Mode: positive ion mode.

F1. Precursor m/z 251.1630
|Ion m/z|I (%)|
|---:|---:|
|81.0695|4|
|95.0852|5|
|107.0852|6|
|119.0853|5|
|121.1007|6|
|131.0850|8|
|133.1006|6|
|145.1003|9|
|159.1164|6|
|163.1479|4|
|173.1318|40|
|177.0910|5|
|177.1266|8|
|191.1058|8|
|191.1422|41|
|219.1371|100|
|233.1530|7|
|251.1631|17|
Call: Ion formula C15H23O3+; adduct and structure open. tR 574 s.
Fragment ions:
81.0695 = C6H9+
95.0852 = C7H11+
107.0852 = C8H11+
119.0853 = C9H11+
121.1007 = C9H13+
131.0850 = C10H11+
133.1006 = C10H13+
145.1003 = C11H13+
159.1164 = C12H15+ loss of C3H8O3
163.1479 = C12H19+ loss of C3H4O3
173.1318 = C13H17+ loss of C2H6O3
177.0910 = C11H13O2+ loss of C4H10O
177.1266 = C12H17O+ loss of C3H6O2
191.1058 = C12H15O2+ loss of C3H8O
191.1422 = C13H19O+ loss of C2H4O2
219.1371 = C14H19O2+ loss of CH4O
233.1530 = C15H21O2+ loss of H2O
251.1631 = precursor

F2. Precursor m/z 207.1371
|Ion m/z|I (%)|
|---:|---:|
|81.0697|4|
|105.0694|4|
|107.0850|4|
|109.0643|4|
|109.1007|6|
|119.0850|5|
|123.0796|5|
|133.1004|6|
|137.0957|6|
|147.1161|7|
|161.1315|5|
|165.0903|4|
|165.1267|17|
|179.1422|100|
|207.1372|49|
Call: Ion formula C13H19O2+; adduct and structure open. tR 575 s.
Fragment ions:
81.0697 = C6H9+
105.0694 = C8H9+
107.0850 = C8H11+
109.0643 = C7H9O+ loss of C6H10O
109.1007 = C8H13+ loss of C5H6O2
119.0850 = C9H11+ loss of C4H8O2
123.0796 = C8H11O+ loss of C5H8O
133.1004 = C10H13+ loss of C3H6O2
137.0957 = C9H13O+ loss of C4H6O
147.1161 = C11H15+ loss of C2H4O2
161.1315 = C12H17+ loss of CH2O2
165.0903 = C10H13O2+ loss of C3H6
165.1267 = C11H17O+ loss of C2H2O
179.1422 = C12H19O+ loss of CO
207.1372 = precursor

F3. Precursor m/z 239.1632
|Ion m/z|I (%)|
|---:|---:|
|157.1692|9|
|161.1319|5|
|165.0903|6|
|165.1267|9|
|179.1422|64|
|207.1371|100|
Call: Ion formula C14H23O3+; adduct and structure open. tR 576 s.
Fragment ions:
161.1319 = C12H17+ loss of C2H6O3
165.0903 = C10H13O2+ loss of C4H10O
165.1267 = C11H17O+ loss of C3H6O2
179.1422 = C12H19O+ loss of C2H4O2
207.1371 = C13H19O2+ loss of CH4O

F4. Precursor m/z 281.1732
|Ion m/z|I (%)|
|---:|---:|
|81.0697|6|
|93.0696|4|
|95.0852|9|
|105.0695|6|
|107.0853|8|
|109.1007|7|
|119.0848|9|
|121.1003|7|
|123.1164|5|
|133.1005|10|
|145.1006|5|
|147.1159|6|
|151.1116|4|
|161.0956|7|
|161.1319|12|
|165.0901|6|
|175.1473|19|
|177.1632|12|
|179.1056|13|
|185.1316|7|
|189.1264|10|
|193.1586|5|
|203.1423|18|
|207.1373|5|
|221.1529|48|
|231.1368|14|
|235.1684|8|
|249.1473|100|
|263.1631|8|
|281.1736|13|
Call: Ion formula C16H25O4+; adduct and structure open. tR 577 s.
Fragment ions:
81.0697 = C6H9+
93.0696 = C7H9+
95.0852 = C7H11+
105.0695 = C8H9+
107.0853 = C8H11+
109.1007 = C8H13+
119.0848 = C9H11+
121.1003 = C9H13+
123.1164 = C9H15+
133.1005 = C10H13+
145.1006 = C11H13+
147.1159 = C11H15+
151.1116 = C10H15O+
161.0956 = C11H13O+
161.1319 = C12H17+
165.0901 = C10H13O2+
175.1473 = C13H19+
177.1632 = C13H21+
179.1056 = C11H15O2+
185.1316 = C14H17+ loss of C2H8O4
189.1264 = C13H17O+ loss of C3H8O3
193.1586 = C13H21O+ loss of C3H4O3
203.1423 = C14H19O+ loss of C2H6O3
207.1373 = C13H19O2+ loss of C3H6O2
221.1529 = C14H21O2+ loss of C2H4O2
231.1368 = C15H19O2+ loss of CH6O2
235.1684 = C15H23O2+ loss of CH2O2
249.1473 = C15H21O3+ loss of CH4O
263.1631 = C16H23O3+ loss of H2O
281.1736 = precursor

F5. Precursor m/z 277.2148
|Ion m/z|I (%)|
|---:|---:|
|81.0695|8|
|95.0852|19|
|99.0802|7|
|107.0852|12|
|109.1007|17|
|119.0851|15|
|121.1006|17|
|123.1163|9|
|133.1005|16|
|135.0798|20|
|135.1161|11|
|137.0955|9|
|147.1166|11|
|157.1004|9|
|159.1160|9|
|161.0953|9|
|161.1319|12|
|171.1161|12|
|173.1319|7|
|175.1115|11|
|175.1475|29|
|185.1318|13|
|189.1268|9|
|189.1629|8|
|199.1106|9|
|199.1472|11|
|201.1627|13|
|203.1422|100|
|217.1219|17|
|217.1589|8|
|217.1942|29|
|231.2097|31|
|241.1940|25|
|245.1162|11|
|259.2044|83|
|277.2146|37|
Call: Ion formula C18H29O2+; adduct and structure open. tR 578 s.
Fragment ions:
81.0695 = C6H9+
95.0852 = C7H11+
99.0802 = C6H11O+
107.0852 = C8H11+
109.1007 = C8H13+
119.0851 = C9H11+
121.1006 = C9H13+
123.1163 = C9H15+
133.1005 = C10H13+
135.0798 = C9H11O+
135.1161 = C10H15+
137.0955 = C9H13O+
147.1166 = C11H15+
159.1160 = C12H15+
161.0953 = C11H13O+
161.1319 = C12H17+
173.1319 = C13H17+
175.1115 = C12H15O+
175.1475 = C13H19+
189.1268 = C13H17O+ loss of C5H12O
189.1629 = C14H21+ loss of C4H8O2
199.1472 = C15H19+ loss of C3H10O2
201.1627 = C15H21+ loss of C3H8O2
203.1422 = C14H19O+ loss of C4H10O
217.1942 = C16H25+ loss of C2H4O2
231.2097 = C17H27+ loss of CH2O2
241.1940 = C18H25+ loss of 2 H2O
259.2044 = C18H27O+ loss of H2O
277.2146 = precursor

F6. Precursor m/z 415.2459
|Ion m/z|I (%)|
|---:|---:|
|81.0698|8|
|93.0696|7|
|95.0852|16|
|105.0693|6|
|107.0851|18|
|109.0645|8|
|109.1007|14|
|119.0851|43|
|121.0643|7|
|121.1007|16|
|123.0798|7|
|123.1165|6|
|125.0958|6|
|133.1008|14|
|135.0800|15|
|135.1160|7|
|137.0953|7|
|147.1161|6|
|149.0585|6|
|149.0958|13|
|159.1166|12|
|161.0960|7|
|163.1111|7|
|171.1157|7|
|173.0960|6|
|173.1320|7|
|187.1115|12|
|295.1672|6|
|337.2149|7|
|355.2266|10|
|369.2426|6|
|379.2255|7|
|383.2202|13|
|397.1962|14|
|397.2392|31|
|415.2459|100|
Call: Ion formula C25H35O5+; adduct and structure open. tR 578 s.
Fragment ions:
81.0698 = C6H9+
93.0696 = C7H9+
95.0852 = C7H11+
105.0693 = C8H9+
107.0851 = C8H11+
109.0645 = C7H9O+
109.1007 = C8H13+
119.0851 = C9H11+
121.0643 = C8H9O+
121.1007 = C9H13+
123.0798 = C8H11O+
123.1165 = C9H15+
125.0958 = C8H13O+
133.1008 = C10H13+
135.0800 = C9H11O+
135.1160 = C10H15+
137.0953 = C9H13O+
147.1161 = C11H15+
149.0585 = C9H9O2+
149.0958 = C10H13O+
159.1166 = C12H15+
161.0960 = C11H13O+
163.1111 = C11H15O+
171.1157 = C13H15+
173.0960 = C12H13O+
173.1320 = C13H17+
187.1115 = C13H15O+
295.1672 = C20H23O2+
337.2149 = C23H29O2+ loss of C2H6O3
379.2255 = C25H31O3+ loss of 2 H2O
383.2202 = C24H31O4+ loss of CH4O
415.2459 = precursor

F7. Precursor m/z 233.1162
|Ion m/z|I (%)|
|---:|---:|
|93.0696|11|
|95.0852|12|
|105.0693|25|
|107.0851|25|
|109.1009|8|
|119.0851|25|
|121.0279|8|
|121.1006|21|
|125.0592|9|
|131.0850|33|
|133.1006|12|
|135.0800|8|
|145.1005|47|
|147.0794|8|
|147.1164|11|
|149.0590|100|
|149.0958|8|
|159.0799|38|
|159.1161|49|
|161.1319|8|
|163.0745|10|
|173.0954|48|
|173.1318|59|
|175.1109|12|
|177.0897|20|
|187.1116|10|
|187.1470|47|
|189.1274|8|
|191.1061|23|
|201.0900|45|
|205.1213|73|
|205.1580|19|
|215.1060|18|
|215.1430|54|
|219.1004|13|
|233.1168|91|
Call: Ion formula C14H17O3+; adduct and structure open. tR 580 s.
Fragment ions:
93.0696 = C7H9+
95.0852 = C7H11+
105.0693 = C8H9+
107.0851 = C8H11+
109.1009 = C8H13+
119.0851 = C9H11+
121.0279 = C7H5O2+
121.1006 = C9H13+
125.0592 = C7H9O2+
131.0850 = C10H11+
133.1006 = C10H13+
135.0800 = C9H11O+ loss of C5H6O2
145.1005 = C11H13+ loss of C3H4O3
147.0794 = C10H11O+ loss of C4H6O2
147.1164 = C11H15+ loss of C3H2O3
149.0590 = C9H9O2+ loss of C5H8O
149.0958 = C10H13O+ loss of C4H4O2
159.0799 = C11H11O+ loss of C3H6O2
159.1161 = C12H15+ loss of C2H2O3
161.1319 = C12H17+ loss of C2O3
163.0745 = C10H11O2+ loss of C4H6O
173.0954 = C12H13O+ loss of C2H4O2
175.1109 = C12H15O+ loss of C2H2O2
177.0897 = C11H13O2+ loss of C3H4O
187.1116 = C13H15O+ loss of CH2O2
189.1274 = C13H17O+ loss of CO2
191.1061 = C12H15O2+ loss of C2H2O
201.0900 = C13H13O2+ loss of CH4O
205.1213 = C13H17O2+ loss of CO
215.1060 = C14H15O2+ loss of H2O
219.1004 = C13H15O3+ loss of CH2
233.1168 = precursor

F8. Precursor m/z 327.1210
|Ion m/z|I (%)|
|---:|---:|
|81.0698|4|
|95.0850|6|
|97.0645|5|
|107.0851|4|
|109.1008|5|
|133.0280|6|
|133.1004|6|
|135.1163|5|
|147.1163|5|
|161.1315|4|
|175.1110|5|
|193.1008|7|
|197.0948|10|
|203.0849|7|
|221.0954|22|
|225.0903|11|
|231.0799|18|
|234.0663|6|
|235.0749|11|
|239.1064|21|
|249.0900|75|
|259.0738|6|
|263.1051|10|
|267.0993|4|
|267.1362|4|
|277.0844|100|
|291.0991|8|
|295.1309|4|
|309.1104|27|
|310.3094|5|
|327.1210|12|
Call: Ion formula C19H19O5+; adduct and structure open. tR 580 s.
Fragment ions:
81.0698 = C6H9+
95.0850 = C7H11+
97.0645 = C6H9O+
107.0851 = C8H11+
109.1008 = C8H13+
133.0280 = C8H5O2+
133.1004 = C10H13+
147.1163 = C11H15+
175.1110 = C12H15O+
193.1008 = C15H13+
197.0948 = C14H13O+
203.0849 = C16H11+
221.0954 = C16H13O+
225.0903 = C15H13O2+
231.0799 = C17H11O+ loss of C2H8O4
235.0749 = C16H11O2+ loss of C3H8O3
239.1064 = C16H15O2+ loss of C3H4O3
249.0900 = C17H13O2+ loss of C2H6O3
259.0738 = C18H11O2+ loss of CH8O3
263.1051 = C18H15O2+ loss of CH2O2 + H2O
277.0844 = C18H13O3+ loss of CH6O2
309.1104 = C19H17O4+ loss of H2O
327.1210 = precursor

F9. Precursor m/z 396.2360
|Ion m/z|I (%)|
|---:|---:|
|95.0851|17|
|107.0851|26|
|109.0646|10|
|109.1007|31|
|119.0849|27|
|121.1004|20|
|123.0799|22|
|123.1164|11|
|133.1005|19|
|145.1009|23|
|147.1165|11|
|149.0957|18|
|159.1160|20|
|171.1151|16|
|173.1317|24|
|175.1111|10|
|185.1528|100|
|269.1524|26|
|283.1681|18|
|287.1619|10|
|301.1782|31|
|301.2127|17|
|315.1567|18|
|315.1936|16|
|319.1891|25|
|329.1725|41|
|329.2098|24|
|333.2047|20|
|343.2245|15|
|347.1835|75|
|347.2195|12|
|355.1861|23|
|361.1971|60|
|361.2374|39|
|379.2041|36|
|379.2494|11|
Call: C21H34NO6+; most likely C21H30O6 as [M+NH4]+. No structure assigned. tR 581 s.
Fragment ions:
95.0851 = C7H11+
107.0851 = C8H11+
109.0646 = C7H9O+
109.1007 = C8H13+
119.0849 = C9H11+
121.1004 = C9H13+
123.0799 = C8H11O+
123.1164 = C9H15+
133.1005 = C10H13+
145.1009 = C11H13+
147.1165 = C11H15+
149.0957 = C10H13O+
159.1160 = C12H15+
173.1317 = C13H17+
175.1111 = C12H15O+
185.1528 = C11H21O2+
269.1524 = C18H21O2+
283.1681 = C19H23O2+
301.1782 = C19H25O3+ loss of C2H9NO3
315.1567 = C19H23O4+ loss of C2H11NO2
315.1936 = C20H27O3+ loss of CH7NO3
319.1891 = C19H27O4+ loss of C2H7NO2
329.1725 = C20H25O4+ loss of CH9NO2
333.2047 = C20H29O4+ loss of CH5NO2
347.1835 = C20H27O5+ loss of CH7NO

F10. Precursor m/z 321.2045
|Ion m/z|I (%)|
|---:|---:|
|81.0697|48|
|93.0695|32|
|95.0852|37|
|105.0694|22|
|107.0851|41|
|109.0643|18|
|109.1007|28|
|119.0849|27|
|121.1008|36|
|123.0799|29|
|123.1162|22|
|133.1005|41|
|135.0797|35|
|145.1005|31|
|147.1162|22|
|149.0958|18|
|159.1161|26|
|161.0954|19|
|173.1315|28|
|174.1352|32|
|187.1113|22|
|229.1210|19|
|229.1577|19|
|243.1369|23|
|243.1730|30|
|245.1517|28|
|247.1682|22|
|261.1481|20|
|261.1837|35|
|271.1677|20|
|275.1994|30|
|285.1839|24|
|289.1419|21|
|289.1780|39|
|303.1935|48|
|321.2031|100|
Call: Ion formula C19H29O4+; adduct and structure open. tR 582 s.
Fragment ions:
81.0697 = C6H9+
93.0695 = C7H9+
95.0852 = C7H11+
105.0694 = C8H9+
107.0851 = C8H11+
109.0643 = C7H9O+
109.1007 = C8H13+
119.0849 = C9H11+
121.1008 = C9H13+
123.0799 = C8H11O+
123.1162 = C9H15+
133.1005 = C10H13+
135.0797 = C9H11O+
145.1005 = C11H13+
147.1162 = C11H15+
149.0958 = C10H13O+
159.1161 = C12H15+
161.0954 = C11H13O+
173.1315 = C13H17+
187.1113 = C13H15O+
229.1577 = C16H21O+ loss of C3H8O3
243.1369 = C16H19O2+ loss of C3H10O2
243.1730 = C17H23O+ loss of C2H6O3
245.1517 = C16H21O2+ loss of C3H8O2
247.1682 = C16H23O2+ loss of C3H6O2
261.1481 = C16H21O3+ loss of C3H8O
261.1837 = C17H25O2+ loss of C2H4O2
271.1677 = C18H23O2+ loss of CH6O2
275.1994 = C18H27O2+ loss of CH2O2
285.1839 = C19H25O2+ loss of 2 H2O
289.1780 = C18H25O3+ loss of CH4O
303.1935 = C19H27O3+ loss of H2O
321.2031 = precursor

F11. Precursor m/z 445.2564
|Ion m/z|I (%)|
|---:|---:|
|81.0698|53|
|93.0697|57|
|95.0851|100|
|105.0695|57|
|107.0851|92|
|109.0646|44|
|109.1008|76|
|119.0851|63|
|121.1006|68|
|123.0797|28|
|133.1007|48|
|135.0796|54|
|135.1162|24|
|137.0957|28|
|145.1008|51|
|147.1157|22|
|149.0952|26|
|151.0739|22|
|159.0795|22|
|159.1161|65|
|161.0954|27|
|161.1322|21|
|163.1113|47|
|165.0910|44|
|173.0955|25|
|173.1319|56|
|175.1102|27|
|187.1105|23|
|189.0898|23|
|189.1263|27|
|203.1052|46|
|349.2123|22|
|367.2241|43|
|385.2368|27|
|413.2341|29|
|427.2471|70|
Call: Unassigned. tR 583 s.

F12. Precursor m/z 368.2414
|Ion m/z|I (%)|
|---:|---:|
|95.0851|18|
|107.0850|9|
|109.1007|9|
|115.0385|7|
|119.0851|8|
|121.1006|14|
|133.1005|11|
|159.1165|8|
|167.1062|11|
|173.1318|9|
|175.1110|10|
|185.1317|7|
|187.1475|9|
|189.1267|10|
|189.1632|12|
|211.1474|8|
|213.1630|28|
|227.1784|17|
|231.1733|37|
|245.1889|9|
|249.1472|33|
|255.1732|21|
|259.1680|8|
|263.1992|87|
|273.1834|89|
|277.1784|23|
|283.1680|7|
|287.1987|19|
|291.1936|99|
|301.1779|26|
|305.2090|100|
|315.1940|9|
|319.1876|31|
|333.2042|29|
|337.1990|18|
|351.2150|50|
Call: C20H34NO5+; most likely C20H30O5 as [M+NH4]+. No structure assigned. tR 585 s.
Fragment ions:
95.0851 = C7H11+
107.0850 = C8H11+
109.1007 = C8H13+
115.0385 = C5H7O3+
119.0851 = C9H11+
121.1006 = C9H13+
133.1005 = C10H13+
159.1165 = C12H15+
167.1062 = C10H15O2+
173.1318 = C13H17+
175.1110 = C12H15O+
185.1317 = C14H17+
187.1475 = C14H19+
189.1267 = C13H17O+
189.1632 = C14H21+
227.1784 = C17H23+
231.1733 = C16H23O+
245.1889 = C17H25O+
249.1472 = C15H21O3+
255.1732 = C18H23O+
259.1680 = C17H23O2+
263.1992 = C17H27O2+
273.1834 = C18H25O2+ loss of C2H9NO3
277.1784 = C17H25O3+ loss of C3H9NO2
283.1680 = C19H23O2+ loss of CH11NO3
287.1987 = C19H27O2+ loss of CH7NO3
291.1936 = C18H27O3+ loss of C2H7NO2
301.1779 = C19H25O3+ loss of CH9NO2
305.2090 = C19H29O3+ loss of CH5NO2
315.1940 = C20H27O3+ loss of 2 H2O + NH3
333.2042 = C20H29O4+ loss of H2O + NH3
337.1990 = C19H29O5+ loss of CH5N
351.2150 = C20H31O5+ loss of NH3

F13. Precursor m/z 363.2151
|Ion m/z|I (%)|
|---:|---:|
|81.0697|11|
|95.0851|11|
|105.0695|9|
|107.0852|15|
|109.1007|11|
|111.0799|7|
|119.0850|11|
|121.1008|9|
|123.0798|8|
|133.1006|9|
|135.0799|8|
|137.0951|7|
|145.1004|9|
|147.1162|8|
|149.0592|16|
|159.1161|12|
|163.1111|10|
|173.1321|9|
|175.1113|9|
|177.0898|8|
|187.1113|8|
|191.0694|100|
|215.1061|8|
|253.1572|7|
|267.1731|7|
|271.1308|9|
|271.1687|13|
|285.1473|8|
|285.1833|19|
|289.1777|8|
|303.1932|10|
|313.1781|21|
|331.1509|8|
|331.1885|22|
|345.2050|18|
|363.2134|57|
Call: Ion formula C21H31O5+; adduct and structure open. tR 586 s.
Fragment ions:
81.0697 = C6H9+
95.0851 = C7H11+
105.0695 = C8H9+
107.0852 = C8H11+
109.1007 = C8H13+
111.0799 = C7H11O+
119.0850 = C9H11+
121.1008 = C9H13+
123.0798 = C8H11O+
133.1006 = C10H13+
135.0799 = C9H11O+
137.0951 = C9H13O+
145.1004 = C11H13+
147.1162 = C11H15+
149.0592 = C9H9O2+
159.1161 = C12H15+
163.1111 = C11H15O+
173.1321 = C13H17+
175.1113 = C12H15O+
177.0898 = C11H13O2+
187.1113 = C13H15O+
191.0694 = C11H11O3+
215.1061 = C14H15O2+
253.1572 = C18H21O+
267.1731 = C19H23O+ loss of C2H8O4
271.1687 = C18H23O2+ loss of C3H8O3
285.1473 = C18H21O3+ loss of C3H10O2
285.1833 = C19H25O2+ loss of C2H6O3
289.1777 = C18H25O3+ loss of C3H6O2
303.1932 = C19H27O3+ loss of C2H4O2
313.1781 = C20H25O3+ loss of CH6O2
331.1885 = C20H27O4+ loss of CH4O
345.2050 = C21H29O4+ loss of H2O
363.2134 = precursor

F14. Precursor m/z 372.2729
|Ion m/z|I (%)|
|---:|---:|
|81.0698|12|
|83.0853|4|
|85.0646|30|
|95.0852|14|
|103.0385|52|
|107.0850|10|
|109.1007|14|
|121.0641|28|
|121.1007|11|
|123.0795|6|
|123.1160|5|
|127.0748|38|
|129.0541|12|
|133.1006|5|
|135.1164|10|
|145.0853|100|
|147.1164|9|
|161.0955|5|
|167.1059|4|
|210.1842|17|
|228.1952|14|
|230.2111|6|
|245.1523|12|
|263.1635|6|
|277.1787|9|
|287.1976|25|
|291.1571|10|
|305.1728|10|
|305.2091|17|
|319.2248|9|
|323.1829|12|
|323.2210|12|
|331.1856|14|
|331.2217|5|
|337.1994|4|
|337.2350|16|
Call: C20H38NO5+; most likely C20H34O5 as [M+NH4]+. No structure assigned. tR 589 s.
Fragment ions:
81.0698 = C6H9+
83.0853 = C6H11+
85.0646 = C5H9O+
95.0852 = C7H11+
103.0385 = C4H7O3+
107.0850 = C8H11+
109.1007 = C8H13+
121.0641 = C8H9O+
121.1007 = C9H13+
123.0795 = C8H11O+
123.1160 = C9H15+
127.0748 = C7H11O2+
129.0541 = C6H9O3+
133.1006 = C10H13+
135.1164 = C10H15+
145.0853 = C7H13O3+
147.1164 = C11H15+
161.0955 = C11H13O+
167.1059 = C10H15O2+
210.1842 = C13H24NO+
228.1952 = C13H26NO2+
230.2111 = C13H28NO2+
277.1787 = C17H25O3+ loss of C3H13NO2
305.2091 = C19H29O3+ loss of CH9NO2
319.2248 = C20H31O3+ loss of 2 H2O + NH3
323.2210 = C19H31O4+ loss of CH7NO
337.2350 = C20H33O4+ loss of H2O + NH3

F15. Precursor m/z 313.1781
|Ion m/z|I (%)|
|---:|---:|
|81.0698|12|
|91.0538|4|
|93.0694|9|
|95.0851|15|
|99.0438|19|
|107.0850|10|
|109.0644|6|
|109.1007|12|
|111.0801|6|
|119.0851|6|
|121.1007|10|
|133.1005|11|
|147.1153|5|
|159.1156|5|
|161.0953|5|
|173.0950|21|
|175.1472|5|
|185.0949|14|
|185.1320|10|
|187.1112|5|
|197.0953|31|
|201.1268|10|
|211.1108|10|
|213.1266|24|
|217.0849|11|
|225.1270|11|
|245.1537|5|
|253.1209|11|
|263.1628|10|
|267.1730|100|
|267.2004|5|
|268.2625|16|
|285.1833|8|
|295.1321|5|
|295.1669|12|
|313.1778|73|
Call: Ion formula C20H25O3+; adduct and structure open. tR 590 s.
Fragment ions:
81.0698 = C6H9+
91.0538 = C7H7+
93.0694 = C7H9+
95.0851 = C7H11+
99.0438 = C5H7O2+
107.0850 = C8H11+
109.0644 = C7H9O+
109.1007 = C8H13+
111.0801 = C7H11O+
119.0851 = C9H11+
121.1007 = C9H13+
133.1005 = C10H13+
147.1153 = C11H15+
159.1156 = C12H15+
161.0953 = C11H13O+
173.0950 = C12H13O+
175.1472 = C13H19+
185.0949 = C13H13O+
185.1320 = C14H17+
187.1112 = C13H15O+
197.0953 = C14H13O+
201.1268 = C14H17O+
211.1108 = C15H15O+
213.1266 = C15H17O+
217.0849 = C13H13O3+ loss of C7H12
225.1270 = C16H17O+ loss of C4H8O2
253.1209 = C17H17O2+ loss of C3H8O
263.1628 = C16H23O3+ loss of C4H2
267.1730 = C19H23O+ loss of CH2O2
285.1833 = C19H25O2+ loss of CO
313.1778 = precursor

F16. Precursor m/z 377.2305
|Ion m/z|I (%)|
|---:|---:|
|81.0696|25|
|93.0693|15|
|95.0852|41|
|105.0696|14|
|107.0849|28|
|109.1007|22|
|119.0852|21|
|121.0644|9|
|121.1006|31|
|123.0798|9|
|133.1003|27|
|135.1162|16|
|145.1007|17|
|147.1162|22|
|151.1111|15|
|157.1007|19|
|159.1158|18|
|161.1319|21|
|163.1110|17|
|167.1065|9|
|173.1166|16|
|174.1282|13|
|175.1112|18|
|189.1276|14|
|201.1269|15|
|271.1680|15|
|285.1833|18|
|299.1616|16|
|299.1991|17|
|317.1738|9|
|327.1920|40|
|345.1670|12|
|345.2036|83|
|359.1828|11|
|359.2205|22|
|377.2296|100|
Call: Ion formula C22H33O5+; adduct and structure open. tR 592 s.
Fragment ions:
81.0696 = C6H9+
93.0693 = C7H9+
95.0852 = C7H11+
105.0696 = C8H9+
107.0849 = C8H11+
109.1007 = C8H13+
119.0852 = C9H11+
121.0644 = C8H9O+
121.1006 = C9H13+
123.0798 = C8H11O+
133.1003 = C10H13+
135.1162 = C10H15+
145.1007 = C11H13+
147.1162 = C11H15+
151.1111 = C10H15O+
157.1007 = C12H13+
159.1158 = C12H15+
161.1319 = C12H17+
163.1110 = C11H15O+
167.1065 = C10H15O2+
173.1166 = C9H17O3+
175.1112 = C12H15O+
189.1276 = C13H17O+
201.1269 = C14H17O+
271.1680 = C18H23O2+
285.1833 = C19H25O2+ loss of C3H8O3
299.1991 = C20H27O2+ loss of C2H6O3
317.1738 = C19H25O4+ loss of C3H8O
345.2036 = C21H29O4+ loss of CH4O
359.2205 = C22H31O4+ loss of H2O
377.2296 = precursor

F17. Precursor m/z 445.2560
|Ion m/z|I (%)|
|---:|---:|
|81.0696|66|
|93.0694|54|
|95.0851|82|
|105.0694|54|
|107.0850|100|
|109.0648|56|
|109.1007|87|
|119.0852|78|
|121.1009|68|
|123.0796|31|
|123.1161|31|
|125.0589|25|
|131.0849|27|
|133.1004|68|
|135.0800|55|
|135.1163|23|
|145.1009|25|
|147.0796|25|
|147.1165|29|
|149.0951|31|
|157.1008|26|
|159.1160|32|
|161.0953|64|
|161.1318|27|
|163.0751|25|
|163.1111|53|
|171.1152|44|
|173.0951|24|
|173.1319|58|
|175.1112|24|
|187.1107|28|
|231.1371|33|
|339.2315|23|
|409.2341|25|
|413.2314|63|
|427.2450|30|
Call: No annotation. tR 593 s.

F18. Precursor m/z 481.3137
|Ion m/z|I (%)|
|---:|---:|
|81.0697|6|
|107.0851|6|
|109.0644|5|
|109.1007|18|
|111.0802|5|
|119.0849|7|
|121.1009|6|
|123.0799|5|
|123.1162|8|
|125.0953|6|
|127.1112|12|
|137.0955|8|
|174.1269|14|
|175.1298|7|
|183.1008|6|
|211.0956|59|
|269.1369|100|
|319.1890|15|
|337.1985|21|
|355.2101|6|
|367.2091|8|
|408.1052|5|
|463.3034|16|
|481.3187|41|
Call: Precursor ion composition C27H45O7+; no structure assigned. tR 594 s.
Fragment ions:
81.0697 = C6H9+
107.0851 = C8H11+
109.0644 = C7H9O+
109.1007 = C8H13+
111.0802 = C7H11O+
119.0849 = C9H11+
121.1009 = C9H13+
123.0799 = C8H11O+
123.1162 = C9H15+
125.0953 = C8H13O+
127.1112 = C8H15O+
137.0955 = C9H13O+
183.1008 = C10H15O3+
211.0956 = C11H15O4+
269.1369 = C14H21O5+
319.1890 = C19H27O4+
337.1985 = C19H29O5+
355.2101 = C19H31O6+
367.2091 = C20H31O6+
463.3034 = C27H43O6+ loss of H2O
481.3187 = precursor

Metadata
Source given for the study: environmental samples
Acquired on: Q Exactive
Material: soil dissolved organic matter
Extract: solid phase extraction (PPL), methanol
Method: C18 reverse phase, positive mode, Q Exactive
Dataset: Soil DOM
